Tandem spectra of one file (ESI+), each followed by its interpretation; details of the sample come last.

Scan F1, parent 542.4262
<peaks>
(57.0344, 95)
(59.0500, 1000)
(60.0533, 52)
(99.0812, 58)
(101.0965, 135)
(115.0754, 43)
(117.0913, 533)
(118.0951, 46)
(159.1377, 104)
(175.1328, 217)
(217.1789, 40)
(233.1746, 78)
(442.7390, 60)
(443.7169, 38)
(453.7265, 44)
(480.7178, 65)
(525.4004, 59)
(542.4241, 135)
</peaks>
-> Ion C27H60NO9+, likely [M+NH4]+ of C27H56O9; structure open. RT = 206 s.
Annotated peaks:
  542.4241 = C27H60NO9+ (precursor)
  525.4004 = C27H57O9+ (loss of NH3)
  175.1328 = C9H19O3+
  159.1377 = C9H19O2+
  117.0913 = C6H13O2+
  115.0754 = C6H11O2+
  101.0965 = C6H13O+
  99.0812 = C6H11O+
  59.0500 = C3H7O+
  57.0344 = C3H5O+
Chance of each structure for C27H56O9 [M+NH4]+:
  CCCOC(C)COC(C)COC(C)COC(C)COC(C)COC(C)COC(C)COC(C)CO 0.21
  CC(O)COC(C)COC(C)COC(C)COC(C)COC(C)COC(C)COC(C)COC(C)C (in silico) 0.15
  other 0.64

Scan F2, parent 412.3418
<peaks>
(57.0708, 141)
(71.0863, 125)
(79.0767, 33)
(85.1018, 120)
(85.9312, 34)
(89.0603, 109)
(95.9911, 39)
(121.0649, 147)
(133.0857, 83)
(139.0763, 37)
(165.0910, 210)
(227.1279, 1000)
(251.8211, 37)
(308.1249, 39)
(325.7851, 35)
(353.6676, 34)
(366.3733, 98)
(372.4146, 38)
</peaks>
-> Ion C24H46NO4+, likely [M+NH4]+ of C24H42O4; structure open. RT = 567 s.
Annotated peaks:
  227.1279 = C12H19O4+
  165.0910 = C10H13O2+
  121.0649 = C8H9O+
  85.1018 = C6H13+
  71.0863 = C5H11+
  57.0708 = C4H9+
Chance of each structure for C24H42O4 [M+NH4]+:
  2-[2-(2-dodecoxyethoxy)ethoxy]ethoxybenzene, CCCCCCCCCCCCOCCOCCOCCOc1ccccc1 0.26
  other 0.74

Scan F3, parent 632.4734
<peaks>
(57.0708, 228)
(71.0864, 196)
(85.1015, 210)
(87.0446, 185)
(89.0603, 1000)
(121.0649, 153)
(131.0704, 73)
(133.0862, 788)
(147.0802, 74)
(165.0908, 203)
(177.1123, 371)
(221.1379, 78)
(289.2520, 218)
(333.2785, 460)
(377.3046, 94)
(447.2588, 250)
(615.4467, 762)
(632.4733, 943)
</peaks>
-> Ion C34H66NO9+, likely [M+NH4]+ of C34H62O9; structure open. RT = 529 s.
Annotated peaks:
  632.4733 = C34H66NO9+ (precursor)
  165.0908 = C10H13O2+
  147.0802 = C10H11O+
  131.0704 = C6H11O3+
  121.0649 = C8H9O+
  87.0446 = C4H7O2+
  85.1015 = C6H13+
  71.0864 = C5H11+
  57.0708 = C4H9+

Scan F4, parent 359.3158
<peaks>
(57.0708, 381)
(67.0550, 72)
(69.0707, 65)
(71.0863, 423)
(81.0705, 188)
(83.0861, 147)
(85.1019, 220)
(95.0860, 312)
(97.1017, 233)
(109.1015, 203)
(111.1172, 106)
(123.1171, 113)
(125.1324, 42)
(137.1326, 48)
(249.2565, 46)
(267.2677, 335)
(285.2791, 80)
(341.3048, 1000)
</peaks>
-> C21H42O4, seen as [M+H]+: MG 18:0. Branching and the place of the chain on the backbone are not determined. RT = 671 s.
Annotated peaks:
  285.2791 = C18H37O2+ (loss of C3H6O2)
  137.1326 = C10H17+
  125.1324 = C9H17+
  123.1171 = C9H15+
  111.1172 = C8H15+
  109.1015 = C8H13+
  97.1017 = C7H13+
  95.0860 = C7H11+
  85.1019 = C6H13+
  83.0861 = C6H11+
  81.0705 = C6H9+
  71.0863 = C5H11+
  69.0707 = C5H9+
  67.0550 = C5H7+
  57.0708 = C4H9+

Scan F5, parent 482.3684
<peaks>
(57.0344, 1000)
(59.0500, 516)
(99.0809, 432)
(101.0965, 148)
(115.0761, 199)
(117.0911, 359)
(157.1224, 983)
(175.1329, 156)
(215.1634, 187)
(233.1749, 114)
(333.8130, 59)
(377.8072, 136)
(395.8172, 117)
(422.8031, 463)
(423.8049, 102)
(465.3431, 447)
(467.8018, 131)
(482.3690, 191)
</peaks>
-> Ion C24H52NO8+, likely [M+NH4]+ of C24H48O8; structure open. RT = 178 s.
Annotated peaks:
  482.3690 = C24H52NO8+ (precursor)
  465.3431 = C24H49O8+ (loss of NH3)
  233.1749 = C12H25O4+
  175.1329 = C9H19O3+
  157.1224 = C9H17O2+
  117.0911 = C6H13O2+
  115.0761 = C6H11O2+
  101.0965 = C6H13O+
  99.0809 = C6H11O+
  59.0500 = C3H7O+
  57.0344 = C3H5O+
Chance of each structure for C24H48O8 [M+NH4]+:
  C=CCOCC(C)OCC(C)OCC(C)OCC(C)OCC(C)OCC(C)OCC(C)O (in silico) 0.17
  C=CCOC(C)COC(C)COC(C)COC(C)COC(C)COC(C)COC(C)CO (in silico) 0.03
  other 0.80

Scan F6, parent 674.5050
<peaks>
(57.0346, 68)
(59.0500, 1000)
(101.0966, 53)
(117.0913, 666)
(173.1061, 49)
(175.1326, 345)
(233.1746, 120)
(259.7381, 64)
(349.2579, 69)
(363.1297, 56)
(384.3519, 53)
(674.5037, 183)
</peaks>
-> [M+NH4]+ of C33H68O12: PPG (11), CC(O)COC(C)COC(C)COC(C)COC(C)COC(C)COC(C)COC(C)COC(C)COC(C)COC(C)CO, or an isomer much like it. RT = 601 s.
Annotated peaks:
  674.5037 = C33H72NO12+ (precursor)
  175.1326 = C9H19O3+
  117.0913 = C6H13O2+
  101.0966 = C6H13O+
  59.0500 = C3H7O+
  57.0346 = C3H5O+
Chance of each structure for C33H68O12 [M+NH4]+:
  PPG (11), CC(O)COC(C)COC(C)COC(C)COC(C)COC(C)COC(C)COC(C)COC(C)COC(C)COC(C)CO 0.46
  other 0.54

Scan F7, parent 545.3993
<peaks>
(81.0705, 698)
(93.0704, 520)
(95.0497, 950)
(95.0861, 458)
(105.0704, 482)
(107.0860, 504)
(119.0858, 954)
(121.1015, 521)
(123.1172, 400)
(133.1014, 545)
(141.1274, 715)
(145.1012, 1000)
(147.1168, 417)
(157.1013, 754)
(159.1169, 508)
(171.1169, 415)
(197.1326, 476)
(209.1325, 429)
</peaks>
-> Ion formula probably C37H53O3+. RT = 585 s.
Annotated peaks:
  209.1325 = C16H17+
  197.1326 = C15H17+
  171.1169 = C13H15+
  159.1169 = C12H15+
  157.1013 = C12H13+
  147.1168 = C11H15+
  145.1012 = C11H13+
  141.1274 = C9H17O+
  133.1014 = C10H13+
  123.1172 = C9H15+
  121.1015 = C9H13+
  119.0858 = C9H11+
  107.0860 = C8H11+
  105.0704 = C8H9+
  95.0861 = C7H11+
  95.0497 = C6H7O+
  93.0704 = C7H9+
  81.0705 = C6H9+

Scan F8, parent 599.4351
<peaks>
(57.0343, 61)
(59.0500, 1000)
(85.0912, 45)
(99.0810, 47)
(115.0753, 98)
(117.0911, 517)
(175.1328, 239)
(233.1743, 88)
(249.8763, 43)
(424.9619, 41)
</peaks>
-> Neutral formula C30H62O11 ([M+H]+); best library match PPG (10), SMILES CC(O)COC(C)COC(C)COC(C)COC(C)COC(C)COC(C)COC(C)COC(C)COC(C)CO. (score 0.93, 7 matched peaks). RT = 188 s.
Annotated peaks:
  175.1328 = C9H19O3+
  117.0911 = C6H13O2+
  115.0753 = C6H11O2+
  99.0810 = C6H11O+
  59.0500 = C3H7O+
  57.0343 = C3H5O+

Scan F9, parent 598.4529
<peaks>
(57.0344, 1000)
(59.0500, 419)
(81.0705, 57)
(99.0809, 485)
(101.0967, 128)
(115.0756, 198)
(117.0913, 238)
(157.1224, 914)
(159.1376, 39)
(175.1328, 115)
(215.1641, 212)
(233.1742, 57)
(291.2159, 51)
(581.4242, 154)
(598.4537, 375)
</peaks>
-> Ion C30H64NO10+, likely [M+NH4]+ of C30H60O10; structure open. RT = 214 s.
Annotated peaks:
  598.4537 = C30H64NO10+ (precursor)
  215.1641 = C12H23O3+
  175.1328 = C9H19O3+
  157.1224 = C9H17O2+
  117.0913 = C6H13O2+
  115.0756 = C6H11O2+
  101.0967 = C6H13O+
  99.0809 = C6H11O+
  81.0705 = C6H9+
  59.0500 = C3H7O+
  57.0344 = C3H5O+
Chance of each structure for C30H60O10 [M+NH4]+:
  C=CCOCC(C)OCC(C)OCC(C)OCC(C)OCC(C)OCC(C)OCC(C)OCC(C)OCC(C)O (in silico) 0.08
  C=CCOC(C)COC(C)COC(C)COC(C)COC(C)COC(C)COC(C)COC(C)COC(C)CO (in silico) 0.08
  other 0.84

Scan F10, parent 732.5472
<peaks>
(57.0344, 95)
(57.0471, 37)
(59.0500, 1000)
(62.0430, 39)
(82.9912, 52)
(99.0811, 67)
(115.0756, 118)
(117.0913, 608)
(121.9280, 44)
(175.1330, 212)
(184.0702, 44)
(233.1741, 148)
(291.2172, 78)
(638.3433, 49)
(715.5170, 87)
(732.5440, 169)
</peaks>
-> [M+NH4]+ of C36H74O13: PPG (12), CC(O)COC(C)COC(C)COC(C)COC(C)COC(C)COC(C)COC(C)COC(C)COC(C)COC(C)COC(C)CO, or an isomer much like it. Class: Organooxygen compounds. RT = 624 s.
Annotated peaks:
  732.5440 = C36H78NO13+ (precursor)
  291.2172 = C15H31O5+
  175.1330 = C9H19O3+
  117.0913 = C6H13O2+
  115.0756 = C6H11O2+
  99.0811 = C6H11O+
  59.0500 = C3H7O+
  57.0344 = C3H5O+
Chance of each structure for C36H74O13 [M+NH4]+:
  PPG (12), CC(O)COC(C)COC(C)COC(C)COC(C)COC(C)COC(C)COC(C)COC(C)COC(C)COC(C)COC(C)CO 0.47
  other 0.53

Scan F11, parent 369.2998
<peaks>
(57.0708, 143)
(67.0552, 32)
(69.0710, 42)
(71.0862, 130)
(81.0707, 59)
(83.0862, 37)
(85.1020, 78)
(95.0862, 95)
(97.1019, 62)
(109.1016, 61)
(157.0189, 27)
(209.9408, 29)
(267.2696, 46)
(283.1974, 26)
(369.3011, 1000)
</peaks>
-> Ion formula C22H41O4+; adduct and structure open. RT = 614 s.
Annotated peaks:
  369.3011 = C22H41O4+ (precursor)
  267.2696 = C18H35O+
  109.1016 = C8H13+
  97.1019 = C7H13+
  95.0862 = C7H11+
  85.1020 = C6H13+
  83.0862 = C6H11+
  81.0707 = C6H9+
  71.0862 = C5H11+
  69.0710 = C5H9+
  67.0552 = C5H7+
  57.0708 = C4H9+
Chance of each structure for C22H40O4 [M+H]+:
  [(3S)-2-oxooxolan-3-yl] octadecanoate, CCCCCCCCCCCCCCCCCC(=O)OC1CCOC1=O 0.10
  other 0.90

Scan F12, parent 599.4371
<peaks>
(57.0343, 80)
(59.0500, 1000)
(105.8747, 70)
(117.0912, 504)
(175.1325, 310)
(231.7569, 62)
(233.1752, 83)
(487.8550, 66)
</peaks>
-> C30H62O11, seen as [M+H]+. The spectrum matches PPG (10), CC(O)COC(C)COC(C)COC(C)COC(C)COC(C)COC(C)COC(C)COC(C)COC(C)CO (MSI level 2). A positional isomer or stereoisomer could give the same spectrum. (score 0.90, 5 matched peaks). RT = 164 s.
Annotated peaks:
  233.1752 = C12H25O4+
  117.0912 = C6H13O2+
  59.0500 = C3H7O+
  57.0343 = C3H5O+

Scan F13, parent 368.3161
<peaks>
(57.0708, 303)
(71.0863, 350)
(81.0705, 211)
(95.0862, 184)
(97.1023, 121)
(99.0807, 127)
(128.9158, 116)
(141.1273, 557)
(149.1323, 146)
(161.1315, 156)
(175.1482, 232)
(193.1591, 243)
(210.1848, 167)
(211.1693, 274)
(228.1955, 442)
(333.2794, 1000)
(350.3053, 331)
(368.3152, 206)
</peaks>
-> Ion formula C22H42NO3+; adduct and structure open. RT = 330 s.
Annotated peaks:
  368.3152 = C22H42NO3+ (precursor)
  333.2794 = C22H37O2+ (loss of H2O + NH3)
  211.1693 = C13H23O2+
  193.1591 = C13H21O+
  175.1482 = C13H19+
  149.1323 = C11H17+
  141.1273 = C9H17O+
  99.0807 = C6H11O+
  97.1023 = C7H13+
  95.0862 = C7H11+
  81.0705 = C6H9+
  71.0863 = C5H11+
  57.0708 = C4H9+

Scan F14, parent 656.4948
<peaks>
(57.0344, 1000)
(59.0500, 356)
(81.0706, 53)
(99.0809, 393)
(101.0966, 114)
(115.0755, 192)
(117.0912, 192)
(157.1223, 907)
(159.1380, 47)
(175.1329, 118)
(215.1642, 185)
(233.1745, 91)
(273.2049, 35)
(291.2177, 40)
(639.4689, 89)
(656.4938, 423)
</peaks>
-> Ion C33H70NO11+, likely [M+NH4]+ of C33H66O11; structure open. Class: Organooxygen compounds. RT = 233 s.
Annotated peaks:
  656.4938 = C33H70NO11+ (precursor)
  639.4689 = C33H67O11+ (loss of NH3)
  291.2177 = C15H31O5+
  215.1642 = C12H23O3+
  175.1329 = C9H19O3+
  159.1380 = C9H19O2+
  157.1223 = C9H17O2+
  117.0912 = C6H13O2+
  115.0755 = C6H11O2+
  101.0966 = C6H13O+
  99.0809 = C6H11O+
  81.0706 = C6H9+
  59.0500 = C3H7O+
  57.0344 = C3H5O+
Chance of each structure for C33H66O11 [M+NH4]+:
  C=CCOCC(C)OCC(C)OCC(C)OCC(C)OCC(C)OCC(C)OCC(C)OCC(C)OCC(C)OCC(C)O (in silico) 0.10
  C=CCOC(C)COC(C)COC(C)COC(C)COC(C)COC(C)COC(C)COC(C)COC(C)COC(C)CO (in silico) 0.08
  CCC(C)(C)C(=O)OCC(C)OCC(C)OCC(C)OCC(C)OCC(C)OCC(C)OCC(C)OCC(C)OCC(C)O 0.03
  C=CCOCCCOCCCOCCCOCCCOCCCOCCCOCCCOCCCOCCCOCC(C)O 0.03
  other 0.76

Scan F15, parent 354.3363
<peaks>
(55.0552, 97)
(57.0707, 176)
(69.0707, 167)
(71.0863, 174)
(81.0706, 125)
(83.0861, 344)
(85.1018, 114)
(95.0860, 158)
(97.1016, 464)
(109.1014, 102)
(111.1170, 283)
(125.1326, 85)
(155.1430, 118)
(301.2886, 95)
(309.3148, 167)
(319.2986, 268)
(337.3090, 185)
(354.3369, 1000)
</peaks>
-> Ion formula C22H44NO2+; adduct and structure open. RT = 489 s.
Annotated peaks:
  354.3369 = C22H44NO2+ (precursor)
  155.1430 = C10H19O+
  125.1326 = C9H17+
  111.1170 = C8H15+
  109.1014 = C8H13+
  97.1016 = C7H13+
  95.0860 = C7H11+
  85.1018 = C6H13+
  83.0861 = C6H11+
  81.0706 = C6H9+
  71.0863 = C5H11+
  69.0707 = C5H9+
  57.0707 = C4H9+
  55.0552 = C4H7+

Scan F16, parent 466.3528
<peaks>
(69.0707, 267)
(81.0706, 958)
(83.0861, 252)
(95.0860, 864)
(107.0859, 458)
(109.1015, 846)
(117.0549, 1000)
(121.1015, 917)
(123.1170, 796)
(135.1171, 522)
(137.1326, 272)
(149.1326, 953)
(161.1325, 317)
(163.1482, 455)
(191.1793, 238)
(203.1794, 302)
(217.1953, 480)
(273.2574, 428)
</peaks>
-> Ion formula C27H48NO5+; adduct and structure open. RT = 682 s.
Annotated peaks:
  217.1953 = C16H25+
  203.1794 = C15H23+
  191.1793 = C14H23+
  163.1482 = C12H19+
  161.1325 = C12H17+
  149.1326 = C11H17+
  137.1326 = C10H17+
  135.1171 = C10H15+
  123.1170 = C9H15+
  121.1015 = C9H13+
  117.0549 = C5H9O3+
  109.1015 = C8H13+
  107.0859 = C8H11+
  95.0860 = C7H11+
  83.0861 = C6H11+
  81.0706 = C6H9+
  69.0707 = C5H9+

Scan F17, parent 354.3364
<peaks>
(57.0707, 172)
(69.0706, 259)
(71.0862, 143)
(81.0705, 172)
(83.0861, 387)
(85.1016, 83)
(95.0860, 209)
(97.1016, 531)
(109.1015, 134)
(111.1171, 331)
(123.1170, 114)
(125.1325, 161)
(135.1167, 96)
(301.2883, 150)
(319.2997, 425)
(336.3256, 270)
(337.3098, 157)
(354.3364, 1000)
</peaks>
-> Ion formula C22H44NO2+; adduct and structure open. RT = 534 s.
Annotated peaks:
  354.3364 = C22H44NO2+ (precursor)
  135.1167 = C10H15+
  125.1325 = C9H17+
  123.1170 = C9H15+
  111.1171 = C8H15+
  109.1015 = C8H13+
  97.1016 = C7H13+
  95.0860 = C7H11+
  85.1016 = C6H13+
  83.0861 = C6H11+
  81.0705 = C6H9+
  71.0862 = C5H11+
  69.0706 = C5H9+
  57.0707 = C4H9+

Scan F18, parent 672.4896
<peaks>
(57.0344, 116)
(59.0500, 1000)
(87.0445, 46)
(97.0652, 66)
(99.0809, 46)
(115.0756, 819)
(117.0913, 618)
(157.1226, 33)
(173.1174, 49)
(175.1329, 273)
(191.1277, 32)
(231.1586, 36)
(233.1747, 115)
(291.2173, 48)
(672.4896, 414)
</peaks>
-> Ion C33H70NO12+, likely [M+NH4]+ of C33H66O12; structure open. RT = 168 s.
Annotated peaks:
  672.4896 = C33H70NO12+ (precursor)
  291.2173 = C15H31O5+
  175.1329 = C9H19O3+
  173.1174 = C9H17O3+
  117.0913 = C6H13O2+
  115.0756 = C6H11O2+
  99.0809 = C6H11O+
  97.0652 = C6H9O+
  87.0445 = C4H7O2+
  59.0500 = C3H7O+
  57.0344 = C3H5O+
Chance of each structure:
  CC(O)COC(C)COC(C)COC(C)COC(C)COC(C)COC(C)COC(C)COC(C)COC(C)COCC1CO1 as [M+NH4]+ (in silico) 0.15
  CC(O)COC(C)COC(C)COCCN(CCOCC(C)OCC(C)OCC(C)O)CCOC(C)COC(C)COC(C)CO as [M+H]+ 0.13
  other 0.72

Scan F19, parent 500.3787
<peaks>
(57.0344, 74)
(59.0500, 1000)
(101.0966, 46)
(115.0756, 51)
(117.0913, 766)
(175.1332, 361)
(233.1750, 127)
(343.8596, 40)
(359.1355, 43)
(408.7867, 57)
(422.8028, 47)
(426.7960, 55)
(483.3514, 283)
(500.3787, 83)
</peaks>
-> [M+NH4]+ of C24H50O9: PPG (8), CC(O)COC(C)COC(C)COC(C)COC(C)COC(C)COC(C)COC(C)CO, or an isomer much like it. Class: Organooxygen compounds. RT = 189 s.
Annotated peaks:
  500.3787 = C24H54NO9+ (precursor)
  233.1750 = C12H25O4+
  175.1332 = C9H19O3+
  117.0913 = C6H13O2+
  115.0756 = C6H11O2+
  101.0966 = C6H13O+
  59.0500 = C3H7O+
  57.0344 = C3H5O+
Chance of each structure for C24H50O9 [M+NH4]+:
  PPG (8), CC(O)COC(C)COC(C)COC(C)COC(C)COC(C)COC(C)COC(C)CO 0.35
  CC(O)COC(C)COC(C)COC(C)COCC(C)OCC(C)OCC(C)OCC(C)O 0.06
  other 0.59

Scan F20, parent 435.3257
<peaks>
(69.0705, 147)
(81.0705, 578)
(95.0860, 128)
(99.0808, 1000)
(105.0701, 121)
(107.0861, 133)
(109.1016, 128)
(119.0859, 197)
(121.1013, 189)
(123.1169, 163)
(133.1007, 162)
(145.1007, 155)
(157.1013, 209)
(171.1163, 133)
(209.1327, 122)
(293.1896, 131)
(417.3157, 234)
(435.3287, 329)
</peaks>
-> Ion formula C30H43O2+; adduct and structure open. RT = 363 s.
Annotated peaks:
  435.3287 = C30H43O2+ (precursor)
  417.3157 = C30H41O+ (loss of H2O)
  209.1327 = C16H17+
  157.1013 = C12H13+
  123.1169 = C9H15+
  121.1013 = C9H13+
  119.0859 = C9H11+
  109.1016 = C8H13+
  107.0861 = C8H11+
  105.0701 = C8H9+
  99.0808 = C6H11O+
  95.0860 = C7H11+
  81.0705 = C6H9+
  69.0705 = C5H9+

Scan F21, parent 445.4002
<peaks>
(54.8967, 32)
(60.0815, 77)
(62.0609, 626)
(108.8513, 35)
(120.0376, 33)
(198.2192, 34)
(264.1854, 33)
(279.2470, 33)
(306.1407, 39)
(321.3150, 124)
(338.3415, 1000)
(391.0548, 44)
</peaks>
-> No annotation. RT = 629 s

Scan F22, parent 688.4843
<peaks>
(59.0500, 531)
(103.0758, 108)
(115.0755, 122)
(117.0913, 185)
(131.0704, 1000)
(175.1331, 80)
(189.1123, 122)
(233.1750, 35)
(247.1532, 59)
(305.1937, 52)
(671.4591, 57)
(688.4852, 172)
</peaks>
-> Ion C33H70NO13+, likely [M+NH4]+ of C33H66O13; structure open. RT = 169 s.
Annotated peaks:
  688.4852 = C33H70NO13+ (precursor)
  671.4591 = C33H67O13+ (loss of NH3)
  189.1123 = C9H17O4+
  175.1331 = C9H19O3+
  131.0704 = C6H11O3+
  117.0913 = C6H13O2+
  115.0755 = C6H11O2+
  103.0758 = C5H11O2+
  59.0500 = C3H7O+
Chance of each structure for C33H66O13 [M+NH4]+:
  CC(O)COC(C)COC(C)COC(C)COC(C)COC(C)COC(C)COC(C)COC(C)COC(C)COC(C)C(=O)O (in silico) 0.10
  CC(O)COC(C)COC(C)COC(C)COC(C)COC(C)COC(C)COC(C)COC(C)COC(C)COCCC(=O)O 0.08
  other 0.82

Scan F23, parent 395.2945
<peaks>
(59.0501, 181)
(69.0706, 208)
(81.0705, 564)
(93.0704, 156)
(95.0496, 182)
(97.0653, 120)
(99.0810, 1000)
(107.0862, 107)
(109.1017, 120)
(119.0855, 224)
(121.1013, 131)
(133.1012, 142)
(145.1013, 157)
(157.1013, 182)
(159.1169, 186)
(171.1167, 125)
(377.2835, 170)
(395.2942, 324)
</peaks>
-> Ion formula C27H39O2+; adduct and structure open. RT = 227 s.
Annotated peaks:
  395.2942 = C27H39O2+ (precursor)
  171.1167 = C13H15+
  159.1169 = C12H15+
  157.1013 = C12H13+
  145.1013 = C11H13+
  133.1012 = C10H13+
  121.1013 = C9H13+
  119.0855 = C9H11+
  109.1017 = C8H13+
  107.0862 = C8H11+
  99.0810 = C6H11O+
  97.0653 = C6H9O+
  95.0496 = C6H7O+
  93.0704 = C7H9+
  81.0705 = C6H9+
  69.0706 = C5H9+
  59.0501 = C3H7O+

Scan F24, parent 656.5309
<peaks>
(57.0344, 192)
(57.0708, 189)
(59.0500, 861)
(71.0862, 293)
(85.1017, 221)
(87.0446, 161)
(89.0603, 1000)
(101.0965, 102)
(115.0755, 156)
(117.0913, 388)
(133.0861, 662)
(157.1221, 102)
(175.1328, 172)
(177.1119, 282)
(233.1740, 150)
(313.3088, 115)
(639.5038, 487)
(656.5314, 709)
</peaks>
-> Ion C34H74NO10+, likely [M+NH4]+ of C34H70O10; structure open. RT = 704 s.
Annotated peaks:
  656.5314 = C34H74NO10+ (precursor)
  175.1328 = C9H19O3+
  157.1221 = C9H17O2+
  117.0913 = C6H13O2+
  115.0755 = C6H11O2+
  101.0965 = C6H13O+
  87.0446 = C4H7O2+
  85.1017 = C6H13+
  71.0862 = C5H11+
  59.0500 = C3H7O+
  57.0708 = C4H9+
  57.0344 = C3H5O+
Chance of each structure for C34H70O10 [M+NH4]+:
  CCCCCCCCCCCCCOCC(C)OCC(C)OCC(C)OCCOCCOCCOCCOCCOCCO 0.24
  CCCCCCCCCCCCCCCCOCCOCCOCCOCCOCCOCCOCCOCCOCCO 0.06
  CCCCCCCCCCCCCCOCC(C)OCC(C)OCCOCCOCCOCCOCCOCCOCCO 0.05
  CCCCCCCCCCCOCC(C)OCC(C)OCC(C)OCC(C)OCC(C)OCCOCCOCCOCCO (in silico) 0.03
  other 0.62

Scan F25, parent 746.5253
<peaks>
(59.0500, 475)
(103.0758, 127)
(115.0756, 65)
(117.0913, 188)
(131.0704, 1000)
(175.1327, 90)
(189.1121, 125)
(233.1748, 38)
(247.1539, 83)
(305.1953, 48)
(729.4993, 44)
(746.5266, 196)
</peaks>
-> Ion C36H76NO14+, likely [M+NH4]+ of C36H72O14; structure open. RT = 179 s.
Annotated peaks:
  746.5266 = C36H76NO14+ (precursor)
  189.1121 = C9H17O4+
  175.1327 = C9H19O3+
  131.0704 = C6H11O3+
  117.0913 = C6H13O2+
  115.0756 = C6H11O2+
  103.0758 = C5H11O2+
  59.0500 = C3H7O+
Chance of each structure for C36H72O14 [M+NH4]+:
  CC(O)COC(C)COC(C)COC(C)COC(C)COC(C)COC(C)COC(C)COC(C)COC(C)COC(C)COCCC(=O)O 0.16
  other 0.84

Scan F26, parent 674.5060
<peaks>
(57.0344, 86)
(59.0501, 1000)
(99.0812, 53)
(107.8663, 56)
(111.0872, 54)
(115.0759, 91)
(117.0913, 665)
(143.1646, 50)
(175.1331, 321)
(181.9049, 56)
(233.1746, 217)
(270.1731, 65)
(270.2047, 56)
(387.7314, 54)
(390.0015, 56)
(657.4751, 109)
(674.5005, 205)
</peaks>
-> [M+NH4]+ of C33H68O12: PPG (11), CC(O)COC(C)COC(C)COC(C)COC(C)COC(C)COC(C)COC(C)COC(C)COC(C)COC(C)CO, or an isomer much like it. RT = 563 s.
Annotated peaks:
  674.5005 = C33H72NO12+ (precursor)
  175.1331 = C9H19O3+
  117.0913 = C6H13O2+
  115.0759 = C6H11O2+
  99.0812 = C6H11O+
  59.0501 = C3H7O+
  57.0344 = C3H5O+
Chance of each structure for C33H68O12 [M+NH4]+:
  PPG (11), CC(O)COC(C)COC(C)COC(C)COC(C)COC(C)COC(C)COC(C)COC(C)COC(C)COC(C)CO 0.46
  other 0.54

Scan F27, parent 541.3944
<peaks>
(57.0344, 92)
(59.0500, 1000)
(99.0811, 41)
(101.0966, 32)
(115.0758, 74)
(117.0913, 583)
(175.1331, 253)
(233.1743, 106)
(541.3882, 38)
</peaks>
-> Level 2: PPG (9) | C27H56O10 | [M+H]+ | CC(O)COC(C)COC(C)COC(C)COC(C)COC(C)COC(C)COC(C)COC(C)CO. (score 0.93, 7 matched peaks). RT = 207 s.
Annotated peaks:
  175.1331 = C9H19O3+
  117.0913 = C6H13O2+
  115.0758 = C6H11O2+
  101.0966 = C6H13O+
  99.0811 = C6H11O+
  59.0500 = C3H7O+
  57.0344 = C3H5O+

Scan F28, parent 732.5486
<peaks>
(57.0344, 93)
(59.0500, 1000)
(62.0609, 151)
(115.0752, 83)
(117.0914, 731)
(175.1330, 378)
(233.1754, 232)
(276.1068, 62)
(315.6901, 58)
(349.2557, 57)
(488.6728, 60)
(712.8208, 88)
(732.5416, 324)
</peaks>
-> [M+NH4]+ of C36H74O13: PPG (12), CC(O)COC(C)COC(C)COC(C)COC(C)COC(C)COC(C)COC(C)COC(C)COC(C)COC(C)COC(C)CO, or an isomer much like it. RT = 586 s.
Annotated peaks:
  732.5416 = C36H78NO13+ (precursor)
  233.1754 = C12H25O4+
  175.1330 = C9H19O3+
  117.0914 = C6H13O2+
  115.0752 = C6H11O2+
  59.0500 = C3H7O+
  57.0344 = C3H5O+
Chance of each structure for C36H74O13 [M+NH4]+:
  PPG (12), CC(O)COC(C)COC(C)COC(C)COC(C)COC(C)COC(C)COC(C)COC(C)COC(C)COC(C)COC(C)CO 0.46
  other 0.54

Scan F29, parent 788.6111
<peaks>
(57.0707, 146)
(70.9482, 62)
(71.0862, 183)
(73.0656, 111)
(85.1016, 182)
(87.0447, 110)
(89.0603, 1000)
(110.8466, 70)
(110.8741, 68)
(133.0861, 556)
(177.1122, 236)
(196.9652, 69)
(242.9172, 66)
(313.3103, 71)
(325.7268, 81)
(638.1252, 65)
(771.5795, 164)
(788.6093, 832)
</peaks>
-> Ion C40H86NO13+, likely [M+NH4]+ of C40H82O13; structure open. Class: Organooxygen compounds. RT = 689 s.
Annotated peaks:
  788.6093 = C40H86NO13+ (precursor)
  313.3103 = C20H41O2+
  177.1122 = C8H17O4+
  133.0861 = C6H13O3+
  89.0603 = C4H9O2+
  87.0447 = C4H7O2+
  85.1016 = C6H13+
  73.0656 = C4H9O+
  71.0862 = C5H11+
  57.0707 = C4H9+
Chance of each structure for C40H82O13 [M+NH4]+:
  CCCCCCCCCCCCCCCCOCCOCCOCCOCCOCCOCCOCCOCCOCCOCCOCCOCCO 0.48
  CCCCCCCCCCCCC(CC)COCCOCCOCCOCCOCCOCCOCCOCCOCCOCCOCCOCCO 0.03
  other 0.49

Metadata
Organism or sample type: Natronolimnobius baerhuensis
Acquired on: Q Exactive
Run details: strain: JCM 12253; material: archaeal cells, intact polar lipids
Dataset: Lipidome of archaea From Hypersaline Lakes1
